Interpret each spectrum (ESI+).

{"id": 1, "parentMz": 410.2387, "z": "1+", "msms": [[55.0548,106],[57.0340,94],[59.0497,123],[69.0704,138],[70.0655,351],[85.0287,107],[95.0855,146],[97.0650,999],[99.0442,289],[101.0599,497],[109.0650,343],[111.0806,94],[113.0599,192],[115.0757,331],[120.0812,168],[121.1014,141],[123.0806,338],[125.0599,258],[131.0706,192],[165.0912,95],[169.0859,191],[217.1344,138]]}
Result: Ion formula C18H36NO9+; adduct and structure open. Confidence 0.92. It comes off at 3.0 min.
Peaks:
169.0859 = C9H13O3+
165.0912 = C10H13O2+
131.0706 = C6H11O3+
125.0599 = C7H9O2+
121.1014 = C9H13+
115.0757 = C6H11O2+
113.0599 = C6H9O2+
111.0806 = C7H11O+
109.0650 = C7H9O+
101.0599 = C5H9O2+
99.0442 = C5H7O2+
97.0650 = C6H9O+
95.0855 = C7H11+
85.0287 = C4H5O2+
69.0704 = C5H9+
59.0497 = C3H7O+
57.0340 = C3H5O+
55.0548 = C4H7+

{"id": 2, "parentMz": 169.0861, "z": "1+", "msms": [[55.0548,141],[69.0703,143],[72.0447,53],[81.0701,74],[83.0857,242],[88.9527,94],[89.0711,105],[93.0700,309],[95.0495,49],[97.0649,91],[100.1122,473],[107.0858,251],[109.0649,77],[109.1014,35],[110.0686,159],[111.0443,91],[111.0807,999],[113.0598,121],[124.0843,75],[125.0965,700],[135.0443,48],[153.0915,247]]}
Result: Ion formula C9H13O3+; adduct and structure open. Confidence 1.00. It comes off at 3.0 min.
Peaks:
135.0443 = C8H7O2+ loss of CH6O
125.0965 = C8H13O+ loss of CO2
113.0598 = C6H9O2+ loss of C3H4O
111.0807 = C7H11O+ loss of C2H2O2
111.0443 = C6H7O2+ loss of C3H6O
109.0649 = C7H9O+ loss of C2H4O2
107.0858 = C8H11+ loss of CH2O3
97.0649 = C6H9O+ loss of C3H4O2
95.0495 = C6H7O+ loss of C3H6O2
93.0700 = C7H9+ loss of C2H4O3
83.0857 = C6H11+ loss of C3H2O3
81.0701 = C6H9+ loss of C3H4O3
69.0703 = C5H9+ loss of C4H4O3
55.0548 = C4H7+ loss of C5H6O3

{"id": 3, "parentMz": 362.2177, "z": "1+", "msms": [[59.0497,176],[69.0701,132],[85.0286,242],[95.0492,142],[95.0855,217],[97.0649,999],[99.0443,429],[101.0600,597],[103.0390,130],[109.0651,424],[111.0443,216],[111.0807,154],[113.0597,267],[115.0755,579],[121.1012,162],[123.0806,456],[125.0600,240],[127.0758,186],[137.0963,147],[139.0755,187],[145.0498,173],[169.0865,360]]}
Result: Tentative composition C17H32NO7+. Confidence 0.76. It comes off at 3.0 min.
Peaks:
169.0865 = C9H13O3+ loss of C8H19NO4
145.0498 = C6H9O4+
139.0755 = C8H11O2+
137.0963 = C9H13O+
127.0758 = C7H11O2+
125.0600 = C7H9O2+
121.1012 = C9H13+
115.0755 = C6H11O2+
113.0597 = C6H9O2+
111.0807 = C7H11O+
111.0443 = C6H7O2+
109.0651 = C7H9O+
103.0390 = C4H7O3+
101.0600 = C5H9O2+
99.0443 = C5H7O2+
97.0649 = C6H9O+
95.0855 = C7H11+
95.0492 = C6H7O+
85.0286 = C4H5O2+
69.0701 = C5H9+
59.0497 = C3H7O+

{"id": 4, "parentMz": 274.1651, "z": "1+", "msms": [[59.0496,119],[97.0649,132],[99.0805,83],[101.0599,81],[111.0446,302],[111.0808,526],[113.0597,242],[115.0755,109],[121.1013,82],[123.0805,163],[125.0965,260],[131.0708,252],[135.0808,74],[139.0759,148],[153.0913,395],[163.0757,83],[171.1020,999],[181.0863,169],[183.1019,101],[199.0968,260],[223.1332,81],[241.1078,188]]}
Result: Likely formula C13H20O5 ([M+NH4]+, ion C13H24NO5+). Confidence 0.98. It comes off at 3.1 min.
Peaks:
199.0968 = C10H15O4+ loss of C3H9NO
183.1019 = C10H15O3+ loss of C3H9NO2
181.0863 = C10H13O3+ loss of C3H11NO2
171.1020 = C9H15O3+ loss of C4H9NO2
163.0757 = C10H11O2+ loss of C3H13NO3
153.0913 = C9H13O2+ loss of C4H11NO3
139.0759 = C8H11O2+ loss of C5H13NO3
135.0808 = C9H11O+ loss of C4H13NO4
131.0708 = C6H11O3+ loss of C7H13NO2
125.0965 = C8H13O+ loss of C5H11NO4
121.1013 = C9H13+ loss of C4H11NO5
115.0755 = C6H11O2+ loss of C7H13NO3
113.0597 = C6H9O2+ loss of C7H15NO3
111.0808 = C7H11O+ loss of C6H13NO4
111.0446 = C6H7O2+ loss of C7H17NO3
101.0599 = C5H9O2+ loss of C8H15NO3
99.0805 = C6H11O+ loss of C7H13NO4
97.0649 = C6H9O+ loss of C7H15NO4
59.0496 = C3H7O+

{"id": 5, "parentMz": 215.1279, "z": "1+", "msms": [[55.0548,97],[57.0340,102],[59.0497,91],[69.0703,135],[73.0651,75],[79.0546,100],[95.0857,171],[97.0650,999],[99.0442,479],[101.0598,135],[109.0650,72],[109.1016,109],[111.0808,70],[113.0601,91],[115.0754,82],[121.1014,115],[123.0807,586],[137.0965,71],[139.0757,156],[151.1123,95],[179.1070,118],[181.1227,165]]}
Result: Ion formula C11H19O4+; adduct and structure open. Confidence 0.96. It comes off at 3.1 min.
Peaks:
179.1070 = C11H15O2+ loss of 2 H2O
151.1123 = C10H15O+ loss of CH2O2 + H2O
139.0757 = C8H11O2+ loss of C3H8O2
137.0965 = C9H13O+ loss of C2H6O3
121.1014 = C9H13+ loss of C2H6O4
115.0754 = C6H11O2+ loss of C5H8O2
113.0601 = C6H9O2+ loss of C5H10O2
111.0808 = C7H11O+ loss of C4H8O3
109.1016 = C8H13+ loss of C3H6O4
109.0650 = C7H9O+ loss of C4H10O3
101.0598 = C5H9O2+ loss of C6H10O2
99.0442 = C5H7O2+ loss of C6H12O2
97.0650 = C6H9O+ loss of C5H10O3
95.0857 = C7H11+ loss of C4H8O4
79.0546 = C6H7+ loss of C5H12O4
73.0651 = C4H9O+ loss of C7H10O3
69.0703 = C5H9+ loss of C6H10O4
59.0497 = C3H7O+ loss of C8H12O3
57.0340 = C3H5O+ loss of C8H14O3
55.0548 = C4H7+ loss of C7H12O4

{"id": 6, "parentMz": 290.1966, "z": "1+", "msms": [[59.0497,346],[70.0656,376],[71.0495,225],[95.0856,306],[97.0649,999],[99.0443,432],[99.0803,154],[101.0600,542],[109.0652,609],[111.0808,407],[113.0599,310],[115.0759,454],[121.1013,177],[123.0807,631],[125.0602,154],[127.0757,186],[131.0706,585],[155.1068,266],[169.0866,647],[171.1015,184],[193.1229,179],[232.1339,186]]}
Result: Ion formula C14H28NO5+; adduct and structure open. Confidence 0.94. It comes off at 3.1 min.
Peaks:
193.1229 = C12H17O2+ loss of C2H11NO3
171.1015 = C9H15O3+ loss of C5H13NO2
155.1068 = C9H15O2+ loss of C5H13NO3
131.0706 = C6H11O3+ loss of C8H17NO2
127.0757 = C7H11O2+ loss of C7H17NO3
125.0602 = C7H9O2+ loss of C7H19NO3
121.1013 = C9H13+ loss of C5H15NO5
115.0759 = C6H11O2+ loss of C8H17NO3
113.0599 = C6H9O2+ loss of C8H19NO3
111.0808 = C7H11O+ loss of C7H17NO4
109.0652 = C7H9O+ loss of C7H19NO4
101.0600 = C5H9O2+ loss of C9H19NO3
99.0803 = C6H11O+ loss of C8H17NO4
99.0443 = C5H7O2+ loss of C9H21NO3
97.0649 = C6H9O+ loss of C8H19NO4
95.0856 = C7H11+ loss of C7H17NO5
71.0495 = C4H7O+
59.0497 = C3H7O+

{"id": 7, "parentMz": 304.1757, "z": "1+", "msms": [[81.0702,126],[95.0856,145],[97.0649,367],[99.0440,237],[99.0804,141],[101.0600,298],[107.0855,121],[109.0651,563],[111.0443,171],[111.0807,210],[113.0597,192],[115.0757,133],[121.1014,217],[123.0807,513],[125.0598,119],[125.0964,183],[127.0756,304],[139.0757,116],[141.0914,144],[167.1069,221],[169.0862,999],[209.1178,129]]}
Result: Ion formula C14H26NO6+; adduct and structure open. Confidence 1.00. It comes off at 3.1 min.
Peaks:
209.1178 = C12H17O3+ loss of C2H9NO3
169.0862 = C9H13O3+ loss of C5H13NO3
167.1069 = C10H15O2+ loss of C4H11NO4
141.0914 = C8H13O2+ loss of C6H13NO4
139.0757 = C8H11O2+ loss of C6H15NO4
127.0756 = C7H11O2+ loss of C7H15NO4
125.0964 = C8H13O+ loss of C6H13NO5
125.0598 = C7H9O2+ loss of C7H17NO4
121.1014 = C9H13+ loss of C5H13NO6
115.0757 = C6H11O2+ loss of C8H15NO4
113.0597 = C6H9O2+ loss of C8H17NO4
111.0807 = C7H11O+ loss of C7H15NO5
111.0443 = C6H7O2+ loss of C8H19NO4
109.0651 = C7H9O+ loss of C7H17NO5
107.0855 = C8H11+ loss of C6H15NO6
101.0600 = C5H9O2+
99.0804 = C6H11O+
99.0440 = C5H7O2+
97.0649 = C6H9O+
95.0856 = C7H11+
81.0702 = C6H9+

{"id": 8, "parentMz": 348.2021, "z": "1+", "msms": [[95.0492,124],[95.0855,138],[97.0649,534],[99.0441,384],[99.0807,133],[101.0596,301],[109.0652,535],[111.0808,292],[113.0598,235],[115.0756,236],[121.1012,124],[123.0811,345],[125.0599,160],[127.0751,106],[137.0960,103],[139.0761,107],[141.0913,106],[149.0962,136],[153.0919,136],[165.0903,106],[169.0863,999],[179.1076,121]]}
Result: Likely formula C16H26O7 ([M+NH4]+, ion C16H30NO7+). Confidence 0.94. It comes off at 3.1 min.
Peaks:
179.1076 = C11H15O2+ loss of C5H15NO5
169.0863 = C9H13O3+ loss of C7H17NO4
153.0919 = C9H13O2+ loss of C7H17NO5
149.0962 = C10H13O+ loss of C6H17NO6
141.0913 = C8H13O2+
139.0761 = C8H11O2+
137.0960 = C9H13O+
127.0751 = C7H11O2+
125.0599 = C7H9O2+
121.1012 = C9H13+
115.0756 = C6H11O2+
113.0598 = C6H9O2+
111.0808 = C7H11O+
109.0652 = C7H9O+
101.0596 = C5H9O2+
99.0807 = C6H11O+
99.0441 = C5H7O2+
97.0649 = C6H9O+
95.0855 = C7H11+
95.0492 = C6H7O+

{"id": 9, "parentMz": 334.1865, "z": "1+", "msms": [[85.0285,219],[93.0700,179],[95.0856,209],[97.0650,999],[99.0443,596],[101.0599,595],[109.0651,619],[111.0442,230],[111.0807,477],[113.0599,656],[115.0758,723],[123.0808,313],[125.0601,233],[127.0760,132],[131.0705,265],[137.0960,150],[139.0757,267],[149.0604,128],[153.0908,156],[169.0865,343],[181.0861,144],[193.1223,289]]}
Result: Ion formula C15H28NO7+; adduct and structure open. Confidence 0.98. It comes off at 3.1 min.
Peaks:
193.1223 = C12H17O2+ loss of C3H11NO5
181.0861 = C10H13O3+ loss of C5H15NO4
169.0865 = C9H13O3+ loss of C6H15NO4
153.0908 = C9H13O2+ loss of C6H15NO5
149.0604 = C9H9O2+ loss of C6H19NO5
139.0757 = C8H11O2+ loss of C7H17NO5
137.0960 = C9H13O+ loss of C6H15NO6
131.0705 = C6H11O3+
127.0760 = C7H11O2+
125.0601 = C7H9O2+
115.0758 = C6H11O2+
113.0599 = C6H9O2+
111.0807 = C7H11O+
111.0442 = C6H7O2+
109.0651 = C7H9O+
101.0599 = C5H9O2+
99.0443 = C5H7O2+
97.0650 = C6H9O+
95.0856 = C7H11+
93.0700 = C7H9+
85.0285 = C4H5O2+

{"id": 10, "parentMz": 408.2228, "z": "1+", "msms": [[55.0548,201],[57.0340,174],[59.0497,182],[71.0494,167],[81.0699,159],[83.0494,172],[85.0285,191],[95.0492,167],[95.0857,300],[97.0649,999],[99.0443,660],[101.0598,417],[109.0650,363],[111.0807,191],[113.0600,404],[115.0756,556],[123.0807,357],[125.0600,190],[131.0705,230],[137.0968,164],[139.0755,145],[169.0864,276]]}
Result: Likely formula C18H30O9 ([M+NH4]+, ion C18H34NO9+). Confidence 0.98. It comes off at 3.1 min.
Peaks:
169.0864 = C9H13O3+
139.0755 = C8H11O2+
137.0968 = C9H13O+
131.0705 = C6H11O3+
125.0600 = C7H9O2+
115.0756 = C6H11O2+
113.0600 = C6H9O2+
111.0807 = C7H11O+
109.0650 = C7H9O+
101.0598 = C5H9O2+
99.0443 = C5H7O2+
97.0649 = C6H9O+
95.0857 = C7H11+
95.0492 = C6H7O+
85.0285 = C4H5O2+
83.0494 = C5H7O+
81.0699 = C6H9+
71.0494 = C4H7O+
59.0497 = C3H7O+
57.0340 = C3H5O+
55.0548 = C4H7+

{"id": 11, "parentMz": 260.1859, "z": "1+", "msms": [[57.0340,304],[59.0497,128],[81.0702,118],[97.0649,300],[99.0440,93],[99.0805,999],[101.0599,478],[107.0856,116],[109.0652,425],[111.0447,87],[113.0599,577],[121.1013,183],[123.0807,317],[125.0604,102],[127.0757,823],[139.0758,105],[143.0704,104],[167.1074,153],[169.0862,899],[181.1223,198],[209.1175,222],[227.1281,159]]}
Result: Likely formula C13H22O4 ([M+NH4]+, ion C13H26NO4+). Confidence 0.94. It comes off at 3.1 min.
Peaks:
181.1223 = C11H17O2+ loss of C2H9NO2
167.1074 = C10H15O2+ loss of C3H11NO2
143.0704 = C7H11O3+ loss of C6H15NO
139.0758 = C8H11O2+ loss of C5H15NO2
127.0757 = C7H11O2+ loss of C6H15NO2
125.0604 = C7H9O2+ loss of C6H17NO2
121.1013 = C9H13+ loss of C4H13NO4
113.0599 = C6H9O2+ loss of C7H17NO2
111.0447 = C6H7O2+ loss of C7H19NO2
109.0652 = C7H9O+ loss of C6H17NO3
107.0856 = C8H11+ loss of C5H15NO4
101.0599 = C5H9O2+ loss of C8H17NO2
99.0805 = C6H11O+ loss of C7H15NO3
99.0440 = C5H7O2+ loss of C8H19NO2
97.0649 = C6H9O+ loss of C7H17NO3
81.0702 = C6H9+ loss of C7H17NO4
59.0497 = C3H7O+
57.0340 = C3H5O+

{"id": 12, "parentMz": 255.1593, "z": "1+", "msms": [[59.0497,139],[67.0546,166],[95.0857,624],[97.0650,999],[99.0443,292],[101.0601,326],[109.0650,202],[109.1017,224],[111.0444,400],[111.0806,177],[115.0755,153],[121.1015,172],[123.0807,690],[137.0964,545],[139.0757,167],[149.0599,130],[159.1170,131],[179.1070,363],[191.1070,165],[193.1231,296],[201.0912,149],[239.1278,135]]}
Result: Ion formula C14H23O4+; adduct and structure open. Confidence 0.97. It comes off at 3.2 min.
Peaks:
239.1278 = C13H19O4+ loss of CH4
193.1231 = C12H17O2+ loss of C2H6O2
191.1070 = C12H15O2+ loss of C2H8O2
179.1070 = C11H15O2+ loss of C3H8O2
159.1170 = C12H15+ loss of C2H8O4
139.0757 = C8H11O2+ loss of C6H12O2
137.0964 = C9H13O+ loss of C5H10O3
121.1015 = C9H13+ loss of C5H10O4
115.0755 = C6H11O2+ loss of C8H12O2
111.0806 = C7H11O+ loss of C7H12O3
111.0444 = C6H7O2+ loss of C8H16O2
109.1017 = C8H13+ loss of C6H10O4
109.0650 = C7H9O+ loss of C7H14O3
101.0601 = C5H9O2+ loss of C9H14O2
99.0443 = C5H7O2+ loss of C9H16O2
97.0650 = C6H9O+ loss of C8H14O3
95.0857 = C7H11+ loss of C7H12O4
67.0546 = C5H7+ loss of C9H16O4
59.0497 = C3H7O+ loss of C11H16O3

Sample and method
Organism: Homo sapiens
Acquired on: Q Exactive
Method: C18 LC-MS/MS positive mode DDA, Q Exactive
Material: tooth crown (enamel and dentin)
Treatment: peroxymonosulfate bleaching
Data set: phase 3 300 human teeth samples
